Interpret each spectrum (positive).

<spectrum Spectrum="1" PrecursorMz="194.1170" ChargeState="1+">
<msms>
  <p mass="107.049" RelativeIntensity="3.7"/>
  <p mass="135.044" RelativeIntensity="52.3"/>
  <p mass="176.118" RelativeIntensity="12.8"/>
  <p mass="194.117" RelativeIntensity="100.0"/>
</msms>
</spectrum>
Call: The ion is C11H16NO2+. Elutes at 1.5 min.
Fragment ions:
  107.049 = C7H7O+
  135.044 = C8H7O2+
  194.117 = C11H16NO2+ precursor

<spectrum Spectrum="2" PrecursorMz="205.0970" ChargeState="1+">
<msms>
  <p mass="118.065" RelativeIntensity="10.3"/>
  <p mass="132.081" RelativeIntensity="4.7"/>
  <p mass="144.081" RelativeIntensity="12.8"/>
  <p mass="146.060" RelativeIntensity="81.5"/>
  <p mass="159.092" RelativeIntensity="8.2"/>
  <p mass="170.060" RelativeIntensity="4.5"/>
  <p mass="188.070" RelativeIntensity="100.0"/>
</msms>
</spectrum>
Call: [M+H]+ of Tryptophan (C11H12N2O2); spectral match. NC(Cc1c[nH]c2ccccc12)C(=O)O The spectrum does not separate it from O=C(O)CNCc1c[nH]c2ccccc12. Elutes at 1.2 min.
Fragment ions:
  118.065 = C8H8N+
  132.081 = C9H10N+
  144.081 = C10H10N+
  146.060 = C9H8NO+
  159.092 = C10H11N2+
  170.060 = C11H8NO+
  188.070 = C11H10NO2+

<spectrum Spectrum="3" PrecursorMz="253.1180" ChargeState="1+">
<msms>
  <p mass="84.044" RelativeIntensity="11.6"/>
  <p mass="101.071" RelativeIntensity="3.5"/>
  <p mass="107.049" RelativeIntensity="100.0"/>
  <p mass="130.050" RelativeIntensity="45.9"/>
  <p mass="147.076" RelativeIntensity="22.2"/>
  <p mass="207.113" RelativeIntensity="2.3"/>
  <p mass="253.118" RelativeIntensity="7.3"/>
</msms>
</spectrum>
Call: Likely formula C12H16N2O4 ([M+H]+, ion C12H17N2O4+). Likely class: Carboxylic acids and derivatives. Elutes at 0.6 min.
Fragment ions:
  84.044 = C4H6NO+
  107.049 = C7H7O+
  130.050 = C5H8NO3+
  147.076 = C5H11N2O3+
  253.118 = C12H17N2O4+ precursor
Ranked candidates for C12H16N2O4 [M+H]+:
  NC(CCC(=O)NCc1ccc(O)cc1)C(=O)O (0.42)
  NC(CCC(=O)NCc1ccccc1O)C(=O)O (0.07)
  not listed (0.51)

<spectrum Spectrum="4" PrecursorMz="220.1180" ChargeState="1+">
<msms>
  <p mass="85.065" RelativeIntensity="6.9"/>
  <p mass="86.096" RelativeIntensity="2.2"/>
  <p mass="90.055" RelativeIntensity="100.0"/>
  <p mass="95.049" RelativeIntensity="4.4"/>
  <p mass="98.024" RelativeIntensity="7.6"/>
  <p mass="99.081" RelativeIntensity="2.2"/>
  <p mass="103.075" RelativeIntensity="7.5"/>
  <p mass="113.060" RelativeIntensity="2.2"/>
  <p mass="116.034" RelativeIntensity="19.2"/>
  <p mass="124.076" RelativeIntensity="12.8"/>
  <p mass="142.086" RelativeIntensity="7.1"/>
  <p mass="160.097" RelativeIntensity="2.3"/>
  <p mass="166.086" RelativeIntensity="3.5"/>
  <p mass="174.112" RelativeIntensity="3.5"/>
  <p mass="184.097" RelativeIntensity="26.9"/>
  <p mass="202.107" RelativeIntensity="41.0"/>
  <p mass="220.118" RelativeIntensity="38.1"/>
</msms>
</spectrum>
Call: C9H17NO5, seen as [M+H]+. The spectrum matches pantothenic acid, CC(C)(CO)C(O)C(=O)NCCC(=O)O (MSI level 2). Elutes at 0.5 min.
Fragment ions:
  85.065 = C5H9O+
  86.096 = C5H12N+
  90.055 = C3H8NO2+
  95.049 = C6H7O+
  98.024 = C4H4NO2+
  103.075 = C5H11O2+
  113.060 = C6H9O2+
  116.034 = C4H6NO3+
  124.076 = C7H10NO+
  142.086 = C7H12NO2+
  160.097 = C7H14NO3+
  166.086 = C9H12NO2+
  174.112 = C8H16NO3+
  184.097 = C9H14NO3+
  202.107 = C9H16NO4+
  220.118 = C9H18NO5+ precursor

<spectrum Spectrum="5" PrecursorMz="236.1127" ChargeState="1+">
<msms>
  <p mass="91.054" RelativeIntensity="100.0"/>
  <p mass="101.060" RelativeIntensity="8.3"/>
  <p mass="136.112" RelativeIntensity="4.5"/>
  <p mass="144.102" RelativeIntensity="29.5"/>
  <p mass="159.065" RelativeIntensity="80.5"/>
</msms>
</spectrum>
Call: The ion is C9H18NO6+. Elutes at 1.5 min.
Fragment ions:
  91.054 = C7H7+
  101.060 = C5H9O2+
  159.065 = C7H11O4+

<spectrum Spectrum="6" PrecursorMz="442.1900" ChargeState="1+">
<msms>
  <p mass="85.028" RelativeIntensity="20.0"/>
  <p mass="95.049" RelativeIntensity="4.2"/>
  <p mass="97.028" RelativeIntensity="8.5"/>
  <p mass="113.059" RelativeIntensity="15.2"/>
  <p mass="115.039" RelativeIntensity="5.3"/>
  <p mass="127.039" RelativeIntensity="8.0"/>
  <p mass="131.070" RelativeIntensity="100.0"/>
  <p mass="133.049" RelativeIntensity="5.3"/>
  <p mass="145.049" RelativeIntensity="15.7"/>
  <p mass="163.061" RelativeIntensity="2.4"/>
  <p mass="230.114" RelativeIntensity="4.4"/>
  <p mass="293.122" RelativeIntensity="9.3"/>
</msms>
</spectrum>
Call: Likely formula C17H28O12 ([M+NH4]+, ion C17H32NO12+). Elutes at 0.6 min.
Fragment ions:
  85.028 = C4H5O2+
  95.049 = C6H7O+
  97.028 = C5H5O2+
  113.059 = C6H9O2+
  115.039 = C5H7O3+
  127.039 = C6H7O3+
  131.070 = C6H11O3+
  133.049 = C5H9O4+
  145.049 = C6H9O4+
  293.122 = C12H21O8+

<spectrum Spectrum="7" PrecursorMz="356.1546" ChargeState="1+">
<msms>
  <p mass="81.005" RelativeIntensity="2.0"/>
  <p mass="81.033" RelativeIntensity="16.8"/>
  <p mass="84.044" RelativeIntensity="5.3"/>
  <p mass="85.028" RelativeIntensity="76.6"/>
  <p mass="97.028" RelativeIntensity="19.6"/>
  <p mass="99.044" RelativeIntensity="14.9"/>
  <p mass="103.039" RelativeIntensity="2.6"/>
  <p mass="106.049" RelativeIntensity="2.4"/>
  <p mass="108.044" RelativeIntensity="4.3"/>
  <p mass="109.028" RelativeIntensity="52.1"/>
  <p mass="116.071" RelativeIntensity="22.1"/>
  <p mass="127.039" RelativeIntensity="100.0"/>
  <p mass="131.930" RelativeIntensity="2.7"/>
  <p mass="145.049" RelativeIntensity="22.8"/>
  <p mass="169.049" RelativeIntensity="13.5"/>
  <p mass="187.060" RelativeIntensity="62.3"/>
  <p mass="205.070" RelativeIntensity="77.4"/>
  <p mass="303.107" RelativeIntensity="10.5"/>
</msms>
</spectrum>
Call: The ion is C13H26NO10+. Elutes at 0.9 min.
Fragment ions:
  81.033 = C5H5O+
  85.028 = C4H5O2+
  97.028 = C5H5O2+
  99.044 = C5H7O2+
  109.028 = C6H5O2+
  127.039 = C6H7O3+
  145.049 = C6H9O4+
  169.049 = C8H9O4+
  187.060 = C8H11O5+
  205.070 = C8H13O6+
  303.107 = C13H19O8+

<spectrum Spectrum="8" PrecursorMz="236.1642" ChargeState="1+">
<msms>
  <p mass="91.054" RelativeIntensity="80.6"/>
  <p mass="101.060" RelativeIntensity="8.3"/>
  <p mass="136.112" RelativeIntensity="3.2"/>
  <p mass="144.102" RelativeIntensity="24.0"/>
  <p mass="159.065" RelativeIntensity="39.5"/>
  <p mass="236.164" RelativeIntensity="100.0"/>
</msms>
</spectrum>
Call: The ion is C14H22NO2+. Likely class: Benzene and substituted derivatives. Elutes at 1.5 min.
Fragment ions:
  91.054 = C7H7+
  101.060 = C5H9O2+
  144.102 = C7H14NO2+
  236.164 = C14H22NO2+ precursor

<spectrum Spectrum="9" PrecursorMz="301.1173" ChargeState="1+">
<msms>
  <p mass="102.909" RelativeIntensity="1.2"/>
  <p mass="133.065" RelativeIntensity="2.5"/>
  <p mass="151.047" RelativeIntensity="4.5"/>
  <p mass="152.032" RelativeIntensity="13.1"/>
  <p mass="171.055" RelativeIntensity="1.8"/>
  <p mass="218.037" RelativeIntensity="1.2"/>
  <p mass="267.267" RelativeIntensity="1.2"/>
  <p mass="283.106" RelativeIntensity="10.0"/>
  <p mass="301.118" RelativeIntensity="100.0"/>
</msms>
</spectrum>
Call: No annotation. Elutes at 1.4 min.

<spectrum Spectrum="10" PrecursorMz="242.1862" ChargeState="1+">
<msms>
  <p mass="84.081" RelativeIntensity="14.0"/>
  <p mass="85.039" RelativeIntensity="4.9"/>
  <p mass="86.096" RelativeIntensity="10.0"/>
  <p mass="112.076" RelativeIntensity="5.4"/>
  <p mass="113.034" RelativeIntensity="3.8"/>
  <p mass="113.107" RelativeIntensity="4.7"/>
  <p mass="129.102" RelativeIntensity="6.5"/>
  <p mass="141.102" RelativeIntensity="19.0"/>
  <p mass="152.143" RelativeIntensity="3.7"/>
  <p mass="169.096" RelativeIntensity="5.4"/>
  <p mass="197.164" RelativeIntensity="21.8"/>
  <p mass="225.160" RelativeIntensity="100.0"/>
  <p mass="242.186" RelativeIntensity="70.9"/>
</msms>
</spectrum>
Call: Likely formula C12H23N3O2 ([M+H]+, ion C12H24N3O2+). Elutes at 0.7 min.
Fragment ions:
  84.081 = C5H10N+
  85.039 = C3H5N2O+
  86.096 = C5H12N+
  112.076 = C6H10NO+
  113.107 = C6H13N2+
  129.102 = C6H13N2O+
  141.102 = C7H13N2O+
  169.096 = C8H13N2O2+
  197.164 = C11H21N2O+
  225.160 = C12H21N2O2+
  242.186 = C12H24N3O2+ precursor
Ranked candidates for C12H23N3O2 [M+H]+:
  3-(4-aminobutyl)-6-(2-methylpropyl)piperazine-2,5-dione, CC(C)CC1NC(=O)C(CCCCN)NC1=O (0.40)
  3-(4-aminobutyl)-6-[(2S)-butan-2-yl]piperazine-2,5-dione, CCC(C)C1NC(=O)C(CCCCN)NC1=O (in silico) (0.10)
  not listed (0.50)

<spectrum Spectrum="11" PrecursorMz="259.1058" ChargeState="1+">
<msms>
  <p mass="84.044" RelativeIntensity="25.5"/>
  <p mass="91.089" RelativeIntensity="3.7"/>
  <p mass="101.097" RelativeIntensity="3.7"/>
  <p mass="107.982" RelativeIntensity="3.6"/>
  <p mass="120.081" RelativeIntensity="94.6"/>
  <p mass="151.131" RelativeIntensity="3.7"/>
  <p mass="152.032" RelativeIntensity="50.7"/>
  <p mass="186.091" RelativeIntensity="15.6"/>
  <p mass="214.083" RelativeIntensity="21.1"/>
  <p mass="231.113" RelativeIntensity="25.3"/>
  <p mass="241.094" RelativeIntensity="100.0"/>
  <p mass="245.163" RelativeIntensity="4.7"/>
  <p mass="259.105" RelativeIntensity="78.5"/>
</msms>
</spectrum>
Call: Likely formula C12H16N2O3 ([M+Na]+, ion C12H16N2NaO3+). Elutes at 1.4 min.
Fragment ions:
  84.044 = C4H6NO+
  120.081 = C8H10N+
  152.032 = C5H7NNaO3+
  186.091 = C12H12NO+
  214.083 = C11H13NNaO2+
  241.094 = C12H14N2NaO2+
  259.105 = C12H16N2NaO3+ precursor
Ranked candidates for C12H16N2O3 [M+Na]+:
  5-amino-2-(benzylamino)-5-oxopentanoic acid, NC(=O)CCC(NCc1ccccc1)C(=O)O (0.07)
  2-amino-5-(4-methylanilino)-5-oxopentanoic acid, Cc1ccc(NC(=O)CCC(N)C(=O)O)cc1 (0.04)
  5-amino-2-(4-methylanilino)-5-oxopentanoic acid, Cc1ccc(NC(CCC(N)=O)C(=O)O)cc1 (0.04)
  not listed (0.85)

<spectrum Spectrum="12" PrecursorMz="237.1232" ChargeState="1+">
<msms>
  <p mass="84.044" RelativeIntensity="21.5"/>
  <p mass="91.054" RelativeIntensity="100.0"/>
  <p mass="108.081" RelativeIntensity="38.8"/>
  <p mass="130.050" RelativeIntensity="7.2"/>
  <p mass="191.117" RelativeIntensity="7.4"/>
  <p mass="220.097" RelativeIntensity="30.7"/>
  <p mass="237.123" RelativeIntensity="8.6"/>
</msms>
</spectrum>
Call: Likely formula C12H16N2O3 ([M+H]+, ion C12H17N2O3+). Elutes at 1.3 min.
Fragment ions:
  84.044 = C4H6NO+
  91.054 = C7H7+
  108.081 = C7H10N+
  130.050 = C5H8NO3+
  191.117 = C11H15N2O+
  220.097 = C12H14NO3+
  237.123 = C12H17N2O3+ precursor
Ranked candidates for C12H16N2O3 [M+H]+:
  2-amino-5-(benzylamino)-5-oxopentanoic acid, NC(CCC(=O)NCc1ccccc1)C(=O)O (in silico) (0.22)
  not listed (0.78)

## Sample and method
Organism: Cucumis melo and Bacillus subtilis
Instrument: Q Exactive
Preparation in this study: Root extracts from bacterized melon seeds after 5 days, analysed by LC-MS/MS on a Q Exactive.
Material: seed root
Setting: root position: mitad
Time: 5 days
Project: Bacterized roots 3
MassIVE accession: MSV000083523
